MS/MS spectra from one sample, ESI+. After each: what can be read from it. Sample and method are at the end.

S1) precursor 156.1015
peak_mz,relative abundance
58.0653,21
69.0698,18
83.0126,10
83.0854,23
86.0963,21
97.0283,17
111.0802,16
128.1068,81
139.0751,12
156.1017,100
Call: Ion formula C8H14NO2+; adduct and structure open. RT = 285 s.
Annotated peaks: 58.0653 C3H8N+ loss of C5H6O2; 69.0698 C5H9+ loss of C3H5NO2; 83.0126 C4H3O2+ loss of C4H11N; 83.0854 C6H11+ loss of C2H3NO2; 86.0963 C5H12N+ loss of C3H2O2; 97.0283 C5H5O2+ loss of C3H9N; 111.0802 C7H11O+ loss of CH3NO; 128.1068 C7H14NO+ loss of CO; 139.0751 C8H11O2+ loss of NH3; 156.1017 C8H14NO2+ (precursor)

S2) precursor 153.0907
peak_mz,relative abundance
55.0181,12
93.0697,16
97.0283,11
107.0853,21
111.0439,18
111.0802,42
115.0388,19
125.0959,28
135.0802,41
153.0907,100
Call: Ion formula C9H13O2+; adduct and structure open. RT = 287 s.
Annotated peaks: 55.0181 C3H3O+ loss of C6H10O; 93.0697 C7H9+ loss of C2H4O2; 97.0283 C5H5O2+ loss of C4H8; 107.0853 C8H11+ loss of CH2O2; 111.0439 C6H7O2+ loss of C3H6; 111.0802 C7H11O+ loss of C2H2O; 125.0959 C8H13O+ loss of CO; 135.0802 C9H11O+ loss of H2O; 153.0907 C9H13O2+ (precursor)

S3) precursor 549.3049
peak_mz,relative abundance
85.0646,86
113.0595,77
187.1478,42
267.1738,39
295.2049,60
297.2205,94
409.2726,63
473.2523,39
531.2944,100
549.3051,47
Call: Ion formula C30H45O9+; adduct and structure open. Likely class: Steroids and steroid derivatives. RT = 288 s.
Annotated peaks: 85.0646 C5H9O+; 113.0595 C6H9O2+; 187.1478 C14H19+; 267.1738 C19H23O+; 295.2049 C21H27O+; 297.2205 C21H29O+; 409.2726 C27H37O3+; 473.2523 C27H37O7+ loss of C3H8O2; 531.2944 C30H43O8+ loss of H2O; 549.3051 C30H45O9+ (precursor)

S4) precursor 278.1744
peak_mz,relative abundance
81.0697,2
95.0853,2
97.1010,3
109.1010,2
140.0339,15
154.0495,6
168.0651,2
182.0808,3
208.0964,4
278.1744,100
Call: Ion formula C16H24NO3+; adduct and structure open. RT = 289 s.
Annotated peaks: 81.0697 C6H9+; 95.0853 C7H11+; 97.1010 C7H13+; 109.1010 C8H13+; 140.0339 C6H6NO3+; 154.0495 C7H8NO3+; 168.0651 C8H10NO3+; 182.0808 C9H12NO3+ loss of C7H12; 208.0964 C11H14NO3+ loss of C5H10; 278.1744 C16H24NO3+ (precursor)

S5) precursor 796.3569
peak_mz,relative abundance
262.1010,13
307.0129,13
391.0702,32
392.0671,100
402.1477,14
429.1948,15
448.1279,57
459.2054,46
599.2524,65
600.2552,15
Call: No confident match or formula. RT = 291 s

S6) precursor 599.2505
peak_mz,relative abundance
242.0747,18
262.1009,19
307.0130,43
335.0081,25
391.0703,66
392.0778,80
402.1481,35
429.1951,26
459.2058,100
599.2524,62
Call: Unassigned. RT = 292 s

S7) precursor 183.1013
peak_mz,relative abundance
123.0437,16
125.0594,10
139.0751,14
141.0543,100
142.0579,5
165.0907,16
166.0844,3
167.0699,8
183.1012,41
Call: Level 3: related to the [M+H]+ ion of 2-Methyl-5-(prop-1-en-2-yl)cyclohex-3-enone, C=C(C)C1C=CC(C)C(=O)C1, with +O2 (+31.9898 Da). Likely C10H14O3, observed as [M+H]+. The formula is firmer than the structure. RT = 292 s.
Annotated peaks: 123.0437 C7H7O2+ loss of C3H8O; 125.0594 C7H9O2+ loss of C3H6O; 139.0751 C8H11O2+ loss of C2H4O; 141.0543 C7H9O3+ loss of C3H6; 165.0907 C10H13O2+ loss of H2O; 183.1012 C10H15O3+ (precursor)

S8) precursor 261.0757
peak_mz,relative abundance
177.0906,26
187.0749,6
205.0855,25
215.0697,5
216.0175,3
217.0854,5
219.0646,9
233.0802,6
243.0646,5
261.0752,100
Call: C14H13O5+; most likely C14H12O5 as [M+H]+. No structure assigned. RT = 293 s.
Candidates for C14H12O5 [M+H]+, with the chance of each: COc1cc(O)c2c(=O)oc3c(c2c1)C(=O)CC3C, p=0.06; 1-deoxyrubralactone, COc1cc(O)c2c(=O)oc3c(c2c1)C(C)CC3=O, p=0.06; 6-hydroxy-2,3,8-trimethyl-4-oxochromene-5,7-dicarbaldehyde, Cc1oc2c(C)c(C=O)c(O)c(C=O)c2c(=O)c1C, p=0.04; other, p=0.84
Annotated peaks: 177.0906 C11H13O2+ loss of C3O3; 187.0749 C12H11O2+ loss of C2H2O3; 205.0855 C12H13O3+ loss of C2O2; 215.0697 C13H11O3+ loss of CH2O2; 217.0854 C13H13O3+ loss of CO2; 219.0646 C12H11O4+ loss of C2H2O; 233.0802 C13H13O4+ loss of CO; 243.0646 C14H11O4+ loss of H2O; 261.0752 C14H13O5+ (precursor)

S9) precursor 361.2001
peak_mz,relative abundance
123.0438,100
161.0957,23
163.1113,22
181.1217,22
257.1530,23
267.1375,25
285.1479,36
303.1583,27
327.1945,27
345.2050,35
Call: Ion formula C21H29O5+; adduct and structure open. RT = 295 s.
Annotated peaks: 123.0438 C7H7O2+; 161.0957 C11H13O+; 163.1113 C11H15O+; 181.1217 C11H17O2+; 257.1530 C17H21O2+; 267.1375 C18H19O2+ loss of C3H10O3; 285.1479 C18H21O3+ loss of C3H8O2; 303.1583 C18H23O4+ loss of C3H6O

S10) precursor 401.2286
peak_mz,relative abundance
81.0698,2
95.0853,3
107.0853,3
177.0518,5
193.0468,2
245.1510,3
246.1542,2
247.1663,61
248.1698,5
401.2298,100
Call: C22H34NaO5+; most likely C22H34O5 as [M+Na]+. No structure assigned. RT = 295 s.
Annotated peaks: 95.0853 C7H11+; 107.0853 C8H11+; 177.0518 C8H10NaO3+; 245.1510 C14H22NaO2+; 247.1663 C14H24NaO2+; 401.2298 C22H34NaO5+ (precursor)

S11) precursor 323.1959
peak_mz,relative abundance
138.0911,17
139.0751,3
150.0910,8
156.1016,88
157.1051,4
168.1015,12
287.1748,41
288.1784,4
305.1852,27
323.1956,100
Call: Ion formula probably C17H27N2O4+. RT = 296 s.
Annotated peaks: 138.0911 C8H12NO+; 150.0910 C9H12NO+; 156.1016 C8H14NO2+; 168.1015 C9H14NO2+; 287.1748 C17H23N2O2+ loss of 2 H2O; 305.1852 C17H25N2O3+ loss of H2O; 323.1956 C17H27N2O4+ (precursor)

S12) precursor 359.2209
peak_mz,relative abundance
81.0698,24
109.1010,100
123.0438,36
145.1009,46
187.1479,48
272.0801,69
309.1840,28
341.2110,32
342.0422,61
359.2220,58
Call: Ion formula C22H31O4+; adduct and structure open. Likely class: Prenol lipids. RT = 297 s.
Annotated peaks: 81.0698 C6H9+; 109.1010 C8H13+; 123.0438 C7H7O2+; 145.1009 C11H13+; 187.1479 C14H19+; 309.1840 C21H25O2+ loss of CH6O2; 341.2110 C22H29O3+ loss of H2O; 359.2220 C22H31O4+ (precursor)

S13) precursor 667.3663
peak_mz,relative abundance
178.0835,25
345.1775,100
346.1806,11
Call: Not annotated. RT = 299 s

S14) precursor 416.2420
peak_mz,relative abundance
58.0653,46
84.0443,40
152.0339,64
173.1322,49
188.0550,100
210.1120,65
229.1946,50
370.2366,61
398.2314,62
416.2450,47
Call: C24H34NO5+; most likely C24H33NO5 as [M+H]+. No structure assigned. RT = 300 s.
Annotated peaks: 58.0653 C3H8N+; 84.0443 C4H6NO+; 152.0339 C7H6NO3+; 173.1322 C13H17+; 188.0550 C7H10NO5+; 210.1120 C11H16NO3+; 229.1946 C17H25+; 370.2366 C23H32NO3+ loss of CH2O2; 398.2314 C24H32NO4+ loss of H2O; 416.2450 C24H34NO5+ (precursor)

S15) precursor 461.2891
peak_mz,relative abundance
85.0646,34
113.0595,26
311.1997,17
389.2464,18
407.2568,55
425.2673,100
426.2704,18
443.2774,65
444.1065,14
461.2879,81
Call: Ion formula C27H41O6+; adduct and structure open. RT = 300 s.
Annotated peaks: 85.0646 C5H9O+; 113.0595 C6H9O2+; 311.1997 C21H27O2+; 389.2464 C27H33O2+ loss of H8O4; 407.2568 C27H35O3+ loss of 3 H2O; 425.2673 C27H37O4+ loss of 2 H2O; 443.2774 C27H39O5+ loss of H2O; 461.2879 C27H41O6+ (precursor)

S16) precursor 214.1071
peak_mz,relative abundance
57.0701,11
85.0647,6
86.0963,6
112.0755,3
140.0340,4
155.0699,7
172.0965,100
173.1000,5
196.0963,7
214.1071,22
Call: Ion formula C10H16NO4+; adduct and structure open. RT = 301 s.
Annotated peaks: 57.0701 C4H9+; 85.0647 C5H9O+; 86.0963 C5H12N+; 140.0340 C6H6NO3+ loss of C4H10O; 155.0699 C8H11O3+ loss of C2H5NO; 172.0965 C8H14NO3+ loss of C2H2O; 196.0963 C10H14NO3+ loss of H2O; 214.1071 C10H16NO4+ (precursor)

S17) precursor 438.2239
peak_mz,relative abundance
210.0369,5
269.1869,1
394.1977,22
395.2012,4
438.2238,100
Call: C24H33NNaO5+; most likely C24H33NO5 as [M+Na]+. No structure assigned. RT = 303 s.
Annotated peaks: 210.0369 C7H9NNaO5+; 394.1977 C22H29NNaO4+ loss of C2H4O; 438.2238 C24H33NNaO5+ (precursor)

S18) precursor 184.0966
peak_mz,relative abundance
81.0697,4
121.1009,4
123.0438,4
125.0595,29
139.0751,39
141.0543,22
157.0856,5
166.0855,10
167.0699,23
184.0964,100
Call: C9H14NO3+; most likely C9H13NO3 as [M+H]+. No structure assigned. RT = 303 s.
Candidates for C9H13NO3 [M+H]+, with the chance of each: 3-Aipta, CC(=O)C1=C(O)C(C(C)C)NC1=O, p=0.20; other, p=0.80
Annotated peaks: 81.0697 C6H9+; 123.0438 C7H7O2+ loss of C2H7NO; 125.0595 C7H9O2+ loss of C2H5NO; 139.0751 C8H11O2+ loss of CH3NO; 141.0543 C7H9O3+ loss of C2H5N; 157.0856 C8H13O3+ loss of HCN; 166.0855 C9H12NO2+ loss of H2O; 167.0699 C9H11O3+ loss of NH3; 184.0964 C9H14NO3+ (precursor)

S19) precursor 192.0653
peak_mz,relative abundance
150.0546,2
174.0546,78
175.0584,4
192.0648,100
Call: Ion formula C10H10NO3+; adduct and structure open. RT = 303 s.
Annotated peaks: 174.0546 C10H8NO2+ loss of H2O; 192.0648 C10H10NO3+ (precursor)

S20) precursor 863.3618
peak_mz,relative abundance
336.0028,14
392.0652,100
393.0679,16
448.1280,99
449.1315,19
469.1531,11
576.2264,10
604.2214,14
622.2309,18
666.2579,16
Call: No annotation. RT = 304 s

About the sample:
Sample origin: Alternaria
Mass spectrometer: Q Exactive
Preparation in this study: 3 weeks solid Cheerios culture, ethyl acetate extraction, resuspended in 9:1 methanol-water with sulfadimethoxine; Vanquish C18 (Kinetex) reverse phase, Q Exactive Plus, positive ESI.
Material: fungal culture extract
Time: 3 weeks
Extract: ethyl acetate
Method: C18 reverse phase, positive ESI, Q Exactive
Project: Chemical and Genetic Fungal Diversity
